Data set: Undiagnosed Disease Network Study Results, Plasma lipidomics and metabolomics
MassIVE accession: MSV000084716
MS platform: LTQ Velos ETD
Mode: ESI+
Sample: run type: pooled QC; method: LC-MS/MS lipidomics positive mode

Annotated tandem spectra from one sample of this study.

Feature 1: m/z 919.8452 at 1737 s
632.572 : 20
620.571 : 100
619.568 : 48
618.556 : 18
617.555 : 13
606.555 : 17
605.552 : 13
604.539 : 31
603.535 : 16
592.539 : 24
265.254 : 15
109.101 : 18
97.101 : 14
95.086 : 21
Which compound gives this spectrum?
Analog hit: TG 53:2 | [M+NH4]+ | delta +29.0265 | +CH3N. Ion C57H111N2O6+, neutral C57H107NO6. The formula is firmer than the structure.
Peaks:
m/z 619.568 C40H75O4+
m/z 617.555 C40H73O4+
m/z 605.552 C39H73O4+
m/z 603.535 C39H71O4+
m/z 265.254 C18H33O+
m/z 109.101 C8H13+
m/z 97.101 C7H13+
m/z 95.086 C7H11+

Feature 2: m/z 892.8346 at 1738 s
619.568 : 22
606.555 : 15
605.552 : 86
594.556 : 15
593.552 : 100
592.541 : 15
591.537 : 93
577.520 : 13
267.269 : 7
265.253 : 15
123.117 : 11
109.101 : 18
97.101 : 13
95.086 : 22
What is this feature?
Lipid: TG 53:1 (C56H106O6, [M+NH4]+). Sum composition; the individual chains are not resolved.
Peaks:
m/z 619.568 C40H75O4+
m/z 605.552 C39H73O4+
m/z 593.552 C38H73O4+
m/z 591.537 C38H71O4+
m/z 577.520 C37H69O4+
m/z 267.269 C18H35O+
m/z 265.253 C18H33O+
m/z 123.117 C9H15+
m/z 109.101 C8H13+
m/z 97.101 C7H13+
m/z 95.086 C7H11+

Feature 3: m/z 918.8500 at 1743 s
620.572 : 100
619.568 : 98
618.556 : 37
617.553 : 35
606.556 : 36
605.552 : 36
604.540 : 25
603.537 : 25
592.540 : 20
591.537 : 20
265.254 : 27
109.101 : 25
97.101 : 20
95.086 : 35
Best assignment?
Lipid: TG 55:2 (C58H108O6, [M+NH4]+). Sum composition; the individual chains are not resolved.
Peaks:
m/z 619.568 C40H75O4+
m/z 617.553 C40H73O4+
m/z 605.552 C39H73O4+
m/z 603.537 C39H71O4+
m/z 591.537 C38H71O4+
m/z 265.254 C18H33O+
m/z 109.101 C8H13+
m/z 97.101 C7H13+
m/z 95.086 C7H11+

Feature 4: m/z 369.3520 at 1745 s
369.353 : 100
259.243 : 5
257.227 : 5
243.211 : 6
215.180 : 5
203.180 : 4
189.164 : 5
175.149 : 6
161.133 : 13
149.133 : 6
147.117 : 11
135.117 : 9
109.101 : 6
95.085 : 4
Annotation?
Ion formula C27H45+; adduct and structure open. Likely class: Steroids and steroid derivatives.
Peaks:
m/z 369.353 C27H45+ (precursor)
m/z 259.243 C19H31+
m/z 257.227 C19H29+
m/z 243.211 C18H27+
m/z 215.180 C16H23+
m/z 203.180 C15H23+
m/z 189.164 C14H21+
m/z 175.149 C13H19+
m/z 161.133 C12H17+
m/z 149.133 C11H17+
m/z 147.117 C11H15+
m/z 135.117 C10H15+
m/z 109.101 C8H13+
m/z 95.085 C7H11+

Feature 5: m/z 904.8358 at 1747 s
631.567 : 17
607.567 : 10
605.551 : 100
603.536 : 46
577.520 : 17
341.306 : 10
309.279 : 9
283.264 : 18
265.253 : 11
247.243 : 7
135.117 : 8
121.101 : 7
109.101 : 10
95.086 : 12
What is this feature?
Level 3: TG 54:2 | C57H106O6 | [M+NH4]+. Only the total of carbons and double bonds is known.
Peaks:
m/z 631.567 C41H75O4+
m/z 607.567 C39H75O4+
m/z 605.551 C39H73O4+
m/z 603.536 C39H71O4+
m/z 577.520 C37H69O4+
m/z 341.306 C21H41O3+
m/z 309.279 C20H37O2+
m/z 283.264 C18H35O2+
m/z 265.253 C18H33O+
m/z 247.243 C18H31+
m/z 135.117 C10H15+
m/z 121.101 C9H13+
m/z 109.101 C8H13+
m/z 95.086 C7H11+

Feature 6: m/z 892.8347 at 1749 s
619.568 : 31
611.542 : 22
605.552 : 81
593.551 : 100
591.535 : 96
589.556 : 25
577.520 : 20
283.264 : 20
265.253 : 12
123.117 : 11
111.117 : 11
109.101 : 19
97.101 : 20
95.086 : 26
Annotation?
Level 3: TG 53:1 | C56H106O6 | [M+NH4]+.
Peaks:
m/z 619.568 C40H75O4+
m/z 605.552 C39H73O4+
m/z 593.551 C38H73O4+
m/z 591.535 C38H71O4+
m/z 589.556 C39H73O3+
m/z 577.520 C37H69O4+
m/z 283.264 C18H35O2+
m/z 265.253 C18H33O+
m/z 123.117 C9H15+
m/z 111.117 C8H15+
m/z 109.101 C8H13+
m/z 97.101 C7H13+
m/z 95.086 C7H11+

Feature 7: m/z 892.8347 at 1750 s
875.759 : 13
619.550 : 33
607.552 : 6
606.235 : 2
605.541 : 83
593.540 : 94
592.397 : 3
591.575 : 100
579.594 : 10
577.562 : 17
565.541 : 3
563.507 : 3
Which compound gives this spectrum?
Ion formula C56H110NO6+; adduct and structure open. Likely class: Glycerolipids.
Peaks:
m/z 605.541 C38H71NO4+•
m/z 591.575 C39H75O3+

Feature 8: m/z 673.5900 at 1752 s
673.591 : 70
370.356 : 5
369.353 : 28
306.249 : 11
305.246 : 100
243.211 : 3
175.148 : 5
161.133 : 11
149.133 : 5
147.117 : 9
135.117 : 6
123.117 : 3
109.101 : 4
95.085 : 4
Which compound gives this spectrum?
Likely formula C45H78O2 ([M+Na]+, ion C45H78NaO2+). Likely class: Steroids and steroid derivatives.
Peaks:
m/z 673.591 C45H78NaO2+ (precursor)
m/z 369.353 C27H45+
m/z 305.246 C18H34NaO2+
m/z 175.148 C13H19+
m/z 161.133 C12H17+
m/z 149.133 C11H17+
m/z 147.117 C11H15+
m/z 135.117 C10H15+
m/z 109.101 C8H13+
m/z 95.085 C7H11+

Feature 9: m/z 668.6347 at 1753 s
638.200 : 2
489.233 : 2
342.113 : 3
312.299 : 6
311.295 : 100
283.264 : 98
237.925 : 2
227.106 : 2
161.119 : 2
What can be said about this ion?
Ion formula probably C45H82NO2+.
Candidates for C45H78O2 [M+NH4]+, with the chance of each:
CCCCCC=CCC=CCCCCCCCC(=O)OC1CCC2(C)C(CCC3C2CCC2(C)C(C(C)CCCC(C)C)CCC32)C1: 0.28
CCCCCCC=CCCCCCCCC(=O)OC1CCC2(C)C(=CCC3C2CCC2(C)C(C(C)CCC(CC)C(C)C)CCC32)C1: 0.11
CCCCCCCCCCCCCCCCC(=O)OC1CCC2(C)C(=CCC3C2CCC2(C)C(C(C)C=CC(C)C(C)C)CCC32)C1: 0.06
other: 0.55
Peaks:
m/z 311.295 C20H39O2+
m/z 283.264 C18H35O2+

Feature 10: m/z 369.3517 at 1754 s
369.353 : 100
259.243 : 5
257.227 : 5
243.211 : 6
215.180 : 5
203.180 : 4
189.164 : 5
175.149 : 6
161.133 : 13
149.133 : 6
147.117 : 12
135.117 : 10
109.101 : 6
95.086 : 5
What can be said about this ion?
Ion formula C27H45+; adduct and structure open. Likely class: Steroids and steroid derivatives.
Peaks:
m/z 369.353 C27H45+ (precursor)
m/z 259.243 C19H31+
m/z 257.227 C19H29+
m/z 243.211 C18H27+
m/z 215.180 C16H23+
m/z 203.180 C15H23+
m/z 189.164 C14H21+
m/z 175.149 C13H19+
m/z 161.133 C12H17+
m/z 149.133 C11H17+
m/z 147.117 C11H15+
m/z 135.117 C10H15+
m/z 109.101 C8H13+
m/z 95.086 C7H11+

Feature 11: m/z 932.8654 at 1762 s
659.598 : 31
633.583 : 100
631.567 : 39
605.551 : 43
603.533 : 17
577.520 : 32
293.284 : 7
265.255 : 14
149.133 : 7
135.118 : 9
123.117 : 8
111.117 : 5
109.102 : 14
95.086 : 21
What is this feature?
[M+NH4]+ of TG 56:2, C59H110O6 (rule-based lipid annotation).
Peaks:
m/z 659.598 C43H79O4+
m/z 633.583 C41H77O4+
m/z 631.567 C41H75O4+
m/z 605.551 C39H73O4+
m/z 603.533 C39H71O4+
m/z 577.520 C37H69O4+
m/z 293.284 C20H37O+
m/z 265.255 C18H33O+
m/z 149.133 C11H17+
m/z 135.118 C10H15+
m/z 123.117 C9H15+
m/z 111.117 C8H15+
m/z 109.102 C8H13+
m/z 95.086 C7H11+

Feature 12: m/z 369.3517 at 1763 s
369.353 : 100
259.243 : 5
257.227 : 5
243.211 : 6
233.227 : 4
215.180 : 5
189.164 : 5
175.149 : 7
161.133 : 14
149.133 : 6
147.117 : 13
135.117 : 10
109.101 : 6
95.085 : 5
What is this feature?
Ion formula C27H45+; adduct and structure open.
Peaks:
m/z 369.353 C27H45+ (precursor)
m/z 259.243 C19H31+
m/z 257.227 C19H29+
m/z 243.211 C18H27+
m/z 233.227 C17H29+
m/z 215.180 C16H23+
m/z 189.164 C14H21+
m/z 175.149 C13H19+
m/z 161.133 C12H17+
m/z 149.133 C11H17+
m/z 147.117 C11H15+
m/z 135.117 C10H15+
m/z 109.101 C8H13+
m/z 95.085 C7H11+

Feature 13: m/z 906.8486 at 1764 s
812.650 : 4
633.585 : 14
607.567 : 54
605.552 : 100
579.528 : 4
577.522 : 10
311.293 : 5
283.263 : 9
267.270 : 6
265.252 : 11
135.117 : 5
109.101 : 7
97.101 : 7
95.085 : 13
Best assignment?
[M+NH4]+ of TG 54:1, C57H108O6 (rule-based lipid annotation).
Peaks:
m/z 633.585 C41H77O4+
m/z 607.567 C39H75O4+
m/z 605.552 C39H73O4+
m/z 577.522 C37H69O4+
m/z 283.263 C18H35O2+
m/z 265.252 C18H33O+
m/z 135.117 C10H15+
m/z 109.101 C8H13+
m/z 97.101 C7H13+
m/z 95.085 C7H11+

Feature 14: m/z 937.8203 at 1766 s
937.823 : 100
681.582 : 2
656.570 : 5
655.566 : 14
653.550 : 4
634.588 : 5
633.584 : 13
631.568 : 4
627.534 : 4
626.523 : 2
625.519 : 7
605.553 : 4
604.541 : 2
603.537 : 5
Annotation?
Likely formula C59H110O6 ([M+Na]+, ion C59H110NaO6+). Likely class: Glycerolipids.
Peaks:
m/z 937.823 C59H110NaO6+ (precursor)
m/z 681.582 C43H78NaO4+
m/z 653.550 C41H74NaO4+
m/z 625.519 C39H70NaO4+
m/z 605.553 C39H73O4+
m/z 603.537 C39H71O4+

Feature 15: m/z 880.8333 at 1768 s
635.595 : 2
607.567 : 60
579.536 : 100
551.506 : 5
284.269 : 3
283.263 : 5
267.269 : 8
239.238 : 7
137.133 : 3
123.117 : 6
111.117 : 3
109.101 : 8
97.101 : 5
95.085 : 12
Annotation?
Level 3: TG 52:0 | C55H106O6 | [M+NH4]+.
Peaks:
m/z 607.567 C39H75O4+
m/z 579.536 C37H71O4+
m/z 551.506 C35H67O4+
m/z 283.263 C18H35O2+
m/z 267.269 C18H35O+
m/z 239.238 C16H31O+
m/z 123.117 C9H15+
m/z 109.101 C8H13+
m/z 97.101 C7H13+
m/z 95.085 C7H11+

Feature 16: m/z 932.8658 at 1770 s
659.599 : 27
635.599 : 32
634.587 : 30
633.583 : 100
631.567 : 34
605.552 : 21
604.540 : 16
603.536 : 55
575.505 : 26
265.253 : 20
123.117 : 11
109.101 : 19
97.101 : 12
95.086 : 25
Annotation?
Level 3: TG 56:2 | C59H110O6 | [M+NH4]+.
Peaks:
m/z 659.599 C43H79O4+
m/z 635.599 C41H79O4+
m/z 633.583 C41H77O4+
m/z 631.567 C41H75O4+
m/z 605.552 C39H73O4+
m/z 603.536 C39H71O4+
m/z 575.505 C37H67O4+
m/z 265.253 C18H33O+
m/z 123.117 C9H15+
m/z 109.101 C8H13+
m/z 97.101 C7H13+
m/z 95.086 C7H11+

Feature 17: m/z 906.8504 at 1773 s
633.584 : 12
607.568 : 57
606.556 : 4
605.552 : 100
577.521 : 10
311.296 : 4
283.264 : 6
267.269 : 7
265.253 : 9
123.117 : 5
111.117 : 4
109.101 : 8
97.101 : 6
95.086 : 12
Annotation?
triacylglycerol; TG 54:1; C57H108O6; [M+NH4]+. Sum composition; the individual chains are not resolved.
Peaks:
m/z 633.584 C41H77O4+
m/z 607.568 C39H75O4+
m/z 605.552 C39H73O4+
m/z 577.521 C37H69O4+
m/z 283.264 C18H35O2+
m/z 267.269 C18H35O+
m/z 265.253 C18H33O+
m/z 123.117 C9H15+
m/z 111.117 C8H15+
m/z 109.101 C8H13+
m/z 97.101 C7H13+
m/z 95.086 C7H11+

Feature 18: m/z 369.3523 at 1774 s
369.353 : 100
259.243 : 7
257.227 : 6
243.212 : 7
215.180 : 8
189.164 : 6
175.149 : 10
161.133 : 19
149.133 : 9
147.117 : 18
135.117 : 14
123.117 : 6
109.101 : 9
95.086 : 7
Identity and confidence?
Ion formula C27H45+; adduct and structure open. Likely class: Steroids and steroid derivatives.
Peaks:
m/z 369.353 C27H45+ (precursor)
m/z 259.243 C19H31+
m/z 257.227 C19H29+
m/z 243.212 C18H27+
m/z 215.180 C16H23+
m/z 189.164 C14H21+
m/z 175.149 C13H19+
m/z 161.133 C12H17+
m/z 149.133 C11H17+
m/z 147.117 C11H15+
m/z 135.117 C10H15+
m/z 123.117 C9H15+
m/z 109.101 C8H13+
m/z 95.086 C7H11+

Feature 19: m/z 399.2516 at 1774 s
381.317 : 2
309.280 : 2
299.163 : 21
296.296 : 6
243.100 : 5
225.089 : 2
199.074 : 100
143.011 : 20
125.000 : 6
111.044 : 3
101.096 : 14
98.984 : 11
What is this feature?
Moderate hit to Tri(butoxyethyl)phosphate, CCCCOCCOP(=O)(OCCOCCCC)OCCOCCCC; C18H39O7P as [M+H]+. The formula is firmer than the structure. Belongs to Organic phosphoric acids and derivatives.
Peaks:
m/z 299.163 C12H28O6P+
m/z 243.100 C8H20O6P+
m/z 225.089 C8H18O5P+
m/z 199.074 C6H16O5P+
m/z 143.011 C2H8O5P+
m/z 125.000 C2H6O4P+
m/z 101.096 C6H13O+
m/z 98.984 H4O4P+

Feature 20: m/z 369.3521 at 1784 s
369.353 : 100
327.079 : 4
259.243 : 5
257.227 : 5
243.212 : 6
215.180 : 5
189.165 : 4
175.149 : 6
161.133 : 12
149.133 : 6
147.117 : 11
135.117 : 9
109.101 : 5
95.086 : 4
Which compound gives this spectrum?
Ion formula C27H45+; adduct and structure open.
Peaks:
m/z 369.353 C27H45+ (precursor)
m/z 259.243 C19H31+
m/z 257.227 C19H29+
m/z 243.212 C18H27+
m/z 215.180 C16H23+
m/z 189.165 C14H21+
m/z 175.149 C13H19+
m/z 161.133 C12H17+
m/z 149.133 C11H17+
m/z 147.117 C11H15+
m/z 135.117 C10H15+
m/z 109.101 C8H13+
m/z 95.086 C7H11+
